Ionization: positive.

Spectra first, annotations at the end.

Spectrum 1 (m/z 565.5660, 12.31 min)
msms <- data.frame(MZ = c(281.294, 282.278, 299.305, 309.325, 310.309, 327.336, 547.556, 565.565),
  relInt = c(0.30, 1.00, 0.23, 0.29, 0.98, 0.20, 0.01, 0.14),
  assignment = c("C18H37N2+", "C18H36NO+", "C18H39N2O+", "C20H41N2+", "C20H40NO+", "C20H43N2O+", NA, "C36H73N2O2+ precursor"))
Spectrum 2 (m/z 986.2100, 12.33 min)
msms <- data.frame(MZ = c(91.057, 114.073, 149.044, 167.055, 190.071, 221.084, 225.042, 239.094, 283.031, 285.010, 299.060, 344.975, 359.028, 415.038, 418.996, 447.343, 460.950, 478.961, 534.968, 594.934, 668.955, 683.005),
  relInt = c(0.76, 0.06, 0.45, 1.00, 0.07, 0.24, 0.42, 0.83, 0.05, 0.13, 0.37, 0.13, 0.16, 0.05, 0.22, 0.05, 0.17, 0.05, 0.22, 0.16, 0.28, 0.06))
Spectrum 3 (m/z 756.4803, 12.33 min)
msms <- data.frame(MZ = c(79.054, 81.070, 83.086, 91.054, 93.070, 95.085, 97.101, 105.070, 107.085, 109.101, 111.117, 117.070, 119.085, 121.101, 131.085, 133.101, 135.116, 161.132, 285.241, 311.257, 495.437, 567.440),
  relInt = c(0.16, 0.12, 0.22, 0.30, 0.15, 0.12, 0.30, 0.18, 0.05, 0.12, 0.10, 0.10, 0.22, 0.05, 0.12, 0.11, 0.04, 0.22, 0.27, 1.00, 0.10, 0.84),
  assignment = c("C6H7+", "C6H9+", "C6H11+", "C7H7+", "C7H9+", "C7H11+", "C7H13+", "C8H9+", "C8H11+", "C8H13+", "C8H15+", "C9H9+", "C9H11+", NA, "C10H11+", NA, "C10H15+", "C12H17+", "C17H33O3+", "C19H35O3+", NA, NA))
Spectrum 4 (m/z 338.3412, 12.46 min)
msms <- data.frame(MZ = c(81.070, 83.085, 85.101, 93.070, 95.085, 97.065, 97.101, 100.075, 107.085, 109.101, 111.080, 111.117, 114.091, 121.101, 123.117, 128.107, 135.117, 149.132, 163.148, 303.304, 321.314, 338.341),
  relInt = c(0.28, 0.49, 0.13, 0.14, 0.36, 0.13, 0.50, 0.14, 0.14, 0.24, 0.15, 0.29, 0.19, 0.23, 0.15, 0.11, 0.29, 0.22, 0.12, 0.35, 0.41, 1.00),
  assignment = c("C6H9+", "C6H11+", "C6H13+", "C7H9+", "C7H11+", "C6H9O+", "C7H13+", "C5H10NO+", "C8H11+", "C8H13+", "C7H11O+", "C8H15+", "C6H12NO+", NA, "C9H15+", "C7H14NO+", "C10H15+", "C11H17+ loss of C11H27NO", "C12H19+ loss of C10H25NO", "C22H39+ loss of H2O + NH3", "C22H41O+ loss of NH3", "C22H44NO+ precursor"))
Spectrum 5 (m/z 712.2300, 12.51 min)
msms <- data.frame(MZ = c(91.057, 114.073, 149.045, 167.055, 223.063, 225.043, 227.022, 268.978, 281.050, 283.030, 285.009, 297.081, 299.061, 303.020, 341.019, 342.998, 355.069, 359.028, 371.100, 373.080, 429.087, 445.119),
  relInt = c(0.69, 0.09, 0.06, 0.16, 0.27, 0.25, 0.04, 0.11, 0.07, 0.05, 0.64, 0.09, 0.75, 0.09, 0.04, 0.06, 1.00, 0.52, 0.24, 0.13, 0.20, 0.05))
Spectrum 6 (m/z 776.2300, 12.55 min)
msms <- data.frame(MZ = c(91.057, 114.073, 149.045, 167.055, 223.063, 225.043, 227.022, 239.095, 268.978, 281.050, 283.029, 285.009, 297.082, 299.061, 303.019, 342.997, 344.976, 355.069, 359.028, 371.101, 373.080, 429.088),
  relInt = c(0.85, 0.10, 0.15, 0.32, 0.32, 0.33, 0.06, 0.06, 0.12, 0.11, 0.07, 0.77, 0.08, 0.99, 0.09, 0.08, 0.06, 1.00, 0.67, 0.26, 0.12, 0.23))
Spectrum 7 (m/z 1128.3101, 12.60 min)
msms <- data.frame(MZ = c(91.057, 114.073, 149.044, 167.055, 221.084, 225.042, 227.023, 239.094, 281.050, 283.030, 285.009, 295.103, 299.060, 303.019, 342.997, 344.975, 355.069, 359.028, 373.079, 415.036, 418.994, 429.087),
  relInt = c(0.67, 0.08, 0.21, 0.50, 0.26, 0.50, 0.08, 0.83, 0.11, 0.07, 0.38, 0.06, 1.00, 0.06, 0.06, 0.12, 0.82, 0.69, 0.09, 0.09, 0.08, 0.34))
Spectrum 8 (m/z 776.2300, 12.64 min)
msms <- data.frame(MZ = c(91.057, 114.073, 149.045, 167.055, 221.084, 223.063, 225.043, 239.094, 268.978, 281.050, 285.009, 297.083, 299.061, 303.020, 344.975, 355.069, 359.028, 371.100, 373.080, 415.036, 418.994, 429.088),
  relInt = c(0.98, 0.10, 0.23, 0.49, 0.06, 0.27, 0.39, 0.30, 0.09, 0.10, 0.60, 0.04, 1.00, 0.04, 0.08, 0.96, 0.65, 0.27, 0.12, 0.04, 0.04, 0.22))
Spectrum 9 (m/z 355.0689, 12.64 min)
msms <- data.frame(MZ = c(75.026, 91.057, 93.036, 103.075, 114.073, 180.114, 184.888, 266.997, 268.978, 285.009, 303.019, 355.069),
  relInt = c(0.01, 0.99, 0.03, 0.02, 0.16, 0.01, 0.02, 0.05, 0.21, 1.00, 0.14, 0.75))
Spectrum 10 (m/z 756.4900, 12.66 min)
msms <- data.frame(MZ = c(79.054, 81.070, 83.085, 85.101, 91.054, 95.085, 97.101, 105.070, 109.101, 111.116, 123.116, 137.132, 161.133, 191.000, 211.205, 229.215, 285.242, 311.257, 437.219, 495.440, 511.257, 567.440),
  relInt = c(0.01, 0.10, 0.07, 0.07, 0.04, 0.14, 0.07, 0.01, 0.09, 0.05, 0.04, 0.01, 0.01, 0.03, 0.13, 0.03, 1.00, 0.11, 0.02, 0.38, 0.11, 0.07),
  assignment = c(NA, "C6H9+", "C6H11+", "C6H13+", NA, "C7H11+", "C7H13+", NA, "C8H13+", "C8H15+", NA, NA, NA, NA, "C14H27O+", NA, "C17H33O3+", "C19H35O3+", NA, "C31H59O4+", "C23H43O10S+", NA))
Spectrum 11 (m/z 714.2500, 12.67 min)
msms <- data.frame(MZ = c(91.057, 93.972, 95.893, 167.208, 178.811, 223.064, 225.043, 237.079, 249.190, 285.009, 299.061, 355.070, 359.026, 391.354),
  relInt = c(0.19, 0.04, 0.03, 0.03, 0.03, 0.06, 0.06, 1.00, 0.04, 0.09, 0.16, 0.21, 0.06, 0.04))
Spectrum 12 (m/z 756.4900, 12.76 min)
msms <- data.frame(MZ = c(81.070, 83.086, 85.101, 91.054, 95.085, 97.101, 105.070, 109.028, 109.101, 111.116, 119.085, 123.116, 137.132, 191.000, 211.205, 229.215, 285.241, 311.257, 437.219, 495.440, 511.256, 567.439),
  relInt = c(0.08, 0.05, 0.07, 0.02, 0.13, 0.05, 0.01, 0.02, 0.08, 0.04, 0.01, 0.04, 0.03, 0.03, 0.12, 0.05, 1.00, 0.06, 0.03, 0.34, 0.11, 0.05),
  assignment = c("C6H9+", "C6H11+", "C6H13+", NA, "C7H11+", "C7H13+", NA, NA, "C8H13+", "C8H15+", NA, "C9H15+", NA, NA, "C14H27O+", "C14H29O2+", "C17H33O3+", "C19H35O3+", NA, "C31H59O4+", "C23H43O10S+", NA))

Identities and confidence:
1 (565.5660): Ion formula C36H73N2O2+; adduct and structure open. Estimated probability 1.00.
2 (986.2100): No confident match or formula.
3 (756.4803): Lipid: PG 34:6 (C40H67O10P, [M+NH4]+).
4 (338.3412): Ion formula C22H44NO+; adduct and structure open. Likely class: Fatty Acyls. Possibly formed in the source.
5 (712.2300): Unassigned.
6 (776.2300): Not annotated.
7 (1128.3101): No annotation.
8 (776.2300): No confident match or formula.
9 (355.0689): Unknown.
10 (756.4900): Level 3: SQDG 14:0_14:0 | C37H70O12S | [M+NH4]+. Branching and the place of the chain on the backbone are not determined.
11 (714.2500): Unknown.
12 (756.4900): Head-group and chain ions give sulfoquinovosyldiacylglycerol: SQDG 14:0_14:0, C37H70O12S, [M+NH4]+. The spectrum gives chain length, not branching or attachment site.
